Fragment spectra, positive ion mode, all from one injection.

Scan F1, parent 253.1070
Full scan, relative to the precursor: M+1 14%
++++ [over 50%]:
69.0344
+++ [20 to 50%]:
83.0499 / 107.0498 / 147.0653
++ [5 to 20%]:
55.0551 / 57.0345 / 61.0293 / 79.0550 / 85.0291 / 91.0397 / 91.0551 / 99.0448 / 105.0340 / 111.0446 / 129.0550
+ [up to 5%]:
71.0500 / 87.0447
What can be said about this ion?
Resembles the [M+H-H2O]+ spectrum of 4,6-O-Benzylidene-D-glucopyranose (OC1OC2COC(c3ccccc3)OC2C(O)C1O, m/z 251.0914); the precursor differs by +H2. Ion formula C13H17O5+. Treat the relationship as a lead only. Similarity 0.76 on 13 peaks. It comes off at 28 s. Energy setting: 30.
Assigned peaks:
  129.0550 C6H9O3+
  111.0446 C6H7O2+
  107.0498 C7H7O+
  105.0340 C7H5O+
  99.0448 C5H7O2+
  87.0447 C4H7O2+
  85.0291 C4H5O2+
  83.0499 C5H7O+
  79.0550 C6H7+
  71.0500 C4H7O+
  69.0344 C4H5O+
  57.0345 C3H5O+
  55.0551 C4H7+

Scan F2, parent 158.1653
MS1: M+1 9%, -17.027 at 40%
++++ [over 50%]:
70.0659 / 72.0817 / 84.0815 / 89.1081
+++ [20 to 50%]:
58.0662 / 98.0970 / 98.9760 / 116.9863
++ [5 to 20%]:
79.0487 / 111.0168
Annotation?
C8H20N3+; most likely C8H19N3 as [M+H]+. No structure assigned. Likely class: Organonitrogen compounds. (p = 0.93). It comes off at 29 s. Energy setting: 30.
Possible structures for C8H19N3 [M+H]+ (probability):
  NCC=CCNCCCCN (in silico) 0.15
  CNCCCNCC=CCN (in silico) 0.03
  none of these 0.82
Assigned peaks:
  98.0970 C6H12N+
  89.1081 C4H13N2+
  84.0815 C5H10N+
  72.0817 C4H10N+
  70.0659 C4H8N+
  58.0662 C3H8N+

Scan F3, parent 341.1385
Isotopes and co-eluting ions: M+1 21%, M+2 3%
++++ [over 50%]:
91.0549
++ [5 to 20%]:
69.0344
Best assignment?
The ion is C20H21O5+. (p = 1.00). It comes off at 29 s. Energy setting: 30.
Assigned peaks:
  91.0549 C7H7+
  69.0344 C4H5O+

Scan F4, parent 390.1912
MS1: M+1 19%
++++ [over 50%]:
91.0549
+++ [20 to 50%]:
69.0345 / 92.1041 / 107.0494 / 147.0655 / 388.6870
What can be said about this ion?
C21H28NO6+; most likely C21H24O6 as [M+NH4]+. No structure assigned. (p = 0.94). It comes off at 30 s. Energy setting: 30.
Possible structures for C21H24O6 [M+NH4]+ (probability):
  COC1OC2COC(c3ccccc3)OC2C(OCc2ccccc2)C1O 0.19
  COC1OC2COC(c3ccccc3)OC2C(O)C1OCc1ccccc1 0.06
  COC1C(OCc2ccccc2)OC2COC(c3ccccc3)OC2C1O 0.04
  none of these 0.71
Assigned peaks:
  147.0655 C6H11O4+
  107.0494 C7H7O+
  91.0549 C7H7+
  69.0345 C4H5O+

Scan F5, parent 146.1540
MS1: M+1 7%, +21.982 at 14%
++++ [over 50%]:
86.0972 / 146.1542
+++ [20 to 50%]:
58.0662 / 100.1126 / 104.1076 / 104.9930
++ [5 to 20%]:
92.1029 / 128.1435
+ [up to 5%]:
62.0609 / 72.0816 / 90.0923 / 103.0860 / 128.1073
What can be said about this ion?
C8H20NO+; most likely C8H19NO as [M+H]+. No structure assigned. Likely class: Organonitrogen compounds. (p = 0.89). It comes off at 31 s. Energy setting: 30.
Possible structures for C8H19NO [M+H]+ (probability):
  N-ethyl-N-propylpropan-1-amine oxide, CCC[N+]([O-])(CC)CCC 0.31
  CCCC[N+](C)([O-])CCC (in silico) 0.06
  none of these 0.63
Assigned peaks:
  146.1542 C8H20NO+ (precursor)
  128.1435 C8H18N+
  104.1076 C5H14NO+
  100.1126 C6H14N+
  90.0923 C4H12NO+
  86.0972 C5H12N+
  72.0816 C4H10N+
  62.0609 C2H8NO+
  58.0662 C3H8N+

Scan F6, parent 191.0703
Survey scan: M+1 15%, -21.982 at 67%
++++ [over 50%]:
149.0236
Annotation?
The ion is C11H11O3+. (p = 0.99). It comes off at 31 s. Energy setting: 30.
Assigned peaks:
  149.0236 C8H5O3+

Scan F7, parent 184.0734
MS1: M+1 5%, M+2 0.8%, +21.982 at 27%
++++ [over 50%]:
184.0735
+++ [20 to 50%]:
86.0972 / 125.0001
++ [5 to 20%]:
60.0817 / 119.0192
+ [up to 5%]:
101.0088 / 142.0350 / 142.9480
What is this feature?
Level 2: Phosphocholine | C5H15NO4P | [M]+ | C[N+](C)(C)CCOP(=O)(O)O. Belongs to Organic nitrogen compounds > Organonitrogen compounds. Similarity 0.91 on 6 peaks. It comes off at 32 s. Energy setting: 30.
Assigned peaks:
  184.0735 C5H15NO4P+ (precursor)
  125.0001 C2H6O4P+
  86.0972 C5H12N+
  60.0817 C3H10N+ protonated trimethylamine

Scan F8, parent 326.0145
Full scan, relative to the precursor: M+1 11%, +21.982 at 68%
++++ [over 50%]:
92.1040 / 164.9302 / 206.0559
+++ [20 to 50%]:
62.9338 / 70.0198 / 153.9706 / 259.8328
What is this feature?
No confident match or formula. It comes off at 34 s. Energy setting: 30.

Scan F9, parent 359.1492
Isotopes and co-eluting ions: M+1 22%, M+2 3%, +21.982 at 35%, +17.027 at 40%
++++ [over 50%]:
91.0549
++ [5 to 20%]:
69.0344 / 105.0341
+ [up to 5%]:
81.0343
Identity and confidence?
C20H23O6+; most likely C20H22O6 as [M+H]+. No structure assigned. (p = 0.87). It comes off at 36 s. Energy setting: 30.
Possible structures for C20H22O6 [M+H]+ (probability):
  OCC(O)C1OC(c2ccccc2)OC2COC(c3ccccc3)OC21 0.30
  OC1COC(c2ccccc2)OC2COC(c3ccccc3)OC2C1O 0.04
  OCC1OC(c2ccccc2)OC2C(CO)OC(c3ccccc3)OC12 0.03
  OCC1OC(c2ccccc2)OC1C1OC(c2ccccc2)OC1CO 0.03
  OCC1OC(c2ccccc2)OC(C2COC(c3ccccc3)O2)C1O 0.03
  none of these 0.57
Assigned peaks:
  105.0341 C7H5O+
  91.0549 C7H7+
  81.0343 C5H5O+
  69.0344 C4H5O+

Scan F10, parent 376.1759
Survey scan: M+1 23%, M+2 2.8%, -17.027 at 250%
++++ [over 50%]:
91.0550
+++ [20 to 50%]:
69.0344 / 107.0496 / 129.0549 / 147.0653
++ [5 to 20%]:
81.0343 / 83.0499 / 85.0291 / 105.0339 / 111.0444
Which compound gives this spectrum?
C20H26NO6+; most likely C20H22O6 as [M+NH4]+. No structure assigned. (p = 1.00). It comes off at 36 s. Energy setting: 30.
Possible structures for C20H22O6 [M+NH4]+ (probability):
  OCC(O)C1OC(c2ccccc2)OC2COC(c3ccccc3)OC21 0.15
  OCC1OC(c2ccccc2)OC2C(CO)OC(c3ccccc3)OC12 0.09
  OCC1OC(c2ccccc2)OCC(O)C2OC(c3ccccc3)OC12 0.06
  OC1COC(c2ccccc2)OCC2OC(c3ccccc3)OC2C1O 0.05
  OC1COC(c2ccccc2)OC(C2COC(c3ccccc3)O2)C1O 0.05
  none of these 0.60
Assigned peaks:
  147.0653 C6H11O4+
  129.0549 C6H9O3+
  111.0444 C6H7O2+
  107.0496 C7H7O+
  105.0339 C7H5O+
  91.0550 C7H7+
  85.0291 C4H5O2+
  83.0499 C5H7O+
  81.0343 C5H5O+
  69.0344 C4H5O+

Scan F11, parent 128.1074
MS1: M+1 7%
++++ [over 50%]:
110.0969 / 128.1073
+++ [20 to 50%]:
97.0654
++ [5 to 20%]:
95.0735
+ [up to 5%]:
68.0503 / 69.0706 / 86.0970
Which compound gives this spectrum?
C7H14NO+; most likely C7H13NO as [M+H]+. No structure assigned. (p = 0.91). It comes off at 37 s. Energy setting: 30.
Possible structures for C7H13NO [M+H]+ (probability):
  5-methyliminohexan-2-one, CN=C(C)CCC(C)=O 0.21
  none of these 0.79
Assigned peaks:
  128.1073 C7H14NO+ (precursor)
  110.0969 C7H12N+
  97.0654 C6H9O+
  86.0970 C5H12N+
  69.0706 C5H9+
  68.0503 C4H6N+

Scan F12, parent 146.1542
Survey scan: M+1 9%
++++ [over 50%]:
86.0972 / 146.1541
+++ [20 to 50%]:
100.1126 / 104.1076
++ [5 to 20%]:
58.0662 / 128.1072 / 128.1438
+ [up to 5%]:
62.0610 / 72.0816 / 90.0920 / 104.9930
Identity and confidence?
C8H20NO+; most likely C8H19NO as [M+H]+. No structure assigned. Likely class: Organonitrogen compounds. (p = 0.90). It comes off at 40 s. Energy setting: 30.
Possible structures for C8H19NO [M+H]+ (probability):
  N-ethyl-N-propylpropan-1-amine oxide, CCC[N+]([O-])(CC)CCC 0.31
  CCCC[N+](C)([O-])CCC (in silico) 0.06
  none of these 0.63
Assigned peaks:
  146.1541 C8H20NO+ (precursor)
  128.1438 C8H18N+
  104.1076 C5H14NO+
  100.1126 C6H14N+
  90.0920 C4H12NO+
  86.0972 C5H12N+
  72.0816 C4H10N+
  62.0610 C2H8NO+
  58.0662 C3H8N+

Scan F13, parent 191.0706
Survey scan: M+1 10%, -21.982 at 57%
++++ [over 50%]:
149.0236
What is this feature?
The ion is C11H11O3+. (p = 0.96). It comes off at 40 s. Energy setting: 30.
Possible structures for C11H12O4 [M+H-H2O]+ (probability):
  2-propoxycarbonylbenzoic acid, CCCOC(=O)c1ccccc1C(=O)O 0.19
  none of these 0.81
Assigned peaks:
  149.0236 C8H5O3+

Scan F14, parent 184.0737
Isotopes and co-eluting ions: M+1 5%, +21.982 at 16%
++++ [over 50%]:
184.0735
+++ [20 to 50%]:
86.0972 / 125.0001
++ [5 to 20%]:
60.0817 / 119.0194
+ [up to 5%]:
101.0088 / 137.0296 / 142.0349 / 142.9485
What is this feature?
Putatively Phosphocholine (C5H15NO4P, [M]+): C[N+](C)(C)CCOP(=O)(O)O Isomers are not excluded. Compound class: Organonitrogen compounds. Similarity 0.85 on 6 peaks. It comes off at 41 s. Energy setting: 30.
Assigned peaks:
  184.0735 C5H15NO4P+ (precursor)
  125.0001 C2H6O4P+
  86.0972 C5H12N+
  60.0817 C3H10N+ protonated trimethylamine

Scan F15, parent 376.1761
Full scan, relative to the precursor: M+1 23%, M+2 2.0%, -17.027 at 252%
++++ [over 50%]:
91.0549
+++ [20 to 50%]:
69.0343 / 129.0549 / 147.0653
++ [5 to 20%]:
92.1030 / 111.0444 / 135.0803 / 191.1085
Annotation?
C20H26NO6+; most likely C20H22O6 as [M+NH4]+. No structure assigned. (p = 0.95). It comes off at 45 s. Energy setting: 30.
Possible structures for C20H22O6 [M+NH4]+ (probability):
  OCC(O)C1OC(c2ccccc2)OC2COC(c3ccccc3)OC21 0.15
  OCC1OC(c2ccccc2)OC2C(CO)OC(c3ccccc3)OC12 0.09
  OCC1OC(c2ccccc2)OCC(O)C2OC(c3ccccc3)OC12 0.06
  OC1COC(c2ccccc2)OCC2OC(c3ccccc3)OC2C1O 0.05
  OC1COC(c2ccccc2)OC(C2COC(c3ccccc3)O2)C1O 0.05
  none of these 0.60
Assigned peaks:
  191.1085 C12H15O2+
  147.0653 C6H11O4+
  135.0803 C9H11O+
  129.0549 C6H9O3+
  111.0444 C6H7O2+
  91.0549 C7H7+
  69.0343 C4H5O+

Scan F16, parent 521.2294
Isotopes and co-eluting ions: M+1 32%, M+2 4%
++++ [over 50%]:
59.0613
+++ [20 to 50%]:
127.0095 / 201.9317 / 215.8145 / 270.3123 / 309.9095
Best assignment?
Unknown. It comes off at 45 s. Energy setting: 30.

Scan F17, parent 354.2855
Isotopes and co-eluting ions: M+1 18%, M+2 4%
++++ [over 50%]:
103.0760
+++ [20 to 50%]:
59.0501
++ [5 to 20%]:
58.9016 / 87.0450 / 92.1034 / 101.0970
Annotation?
C17H40NO6+; most likely C17H36O6 as [M+NH4]+. No structure assigned. Likely class: Organooxygen compounds. (p = 0.92). It comes off at 47 s. Energy setting: 30.
Possible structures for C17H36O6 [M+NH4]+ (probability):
  CCCCOCCOCCOCOCCOCCOCCCC 0.32
  none of these 0.68
Assigned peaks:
  103.0760 C5H11O2+
  101.0970 C6H13O+
  87.0450 C4H7O2+
  59.0501 C3H7O+

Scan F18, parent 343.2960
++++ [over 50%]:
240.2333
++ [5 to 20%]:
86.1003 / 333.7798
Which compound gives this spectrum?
The ion is C19H39N2O3+. (p = 1.00). It comes off at 48 s. Energy setting: 30.
Assigned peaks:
  240.2333 C15H30NO+

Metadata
Source: Homo sapiens
Acquired on: Thermo Q Exactive Orbitrap
Method: positive ion mode, C18 reversed phase
Strain: A375
Material: melanoma cells
Extract: methanol
Sample: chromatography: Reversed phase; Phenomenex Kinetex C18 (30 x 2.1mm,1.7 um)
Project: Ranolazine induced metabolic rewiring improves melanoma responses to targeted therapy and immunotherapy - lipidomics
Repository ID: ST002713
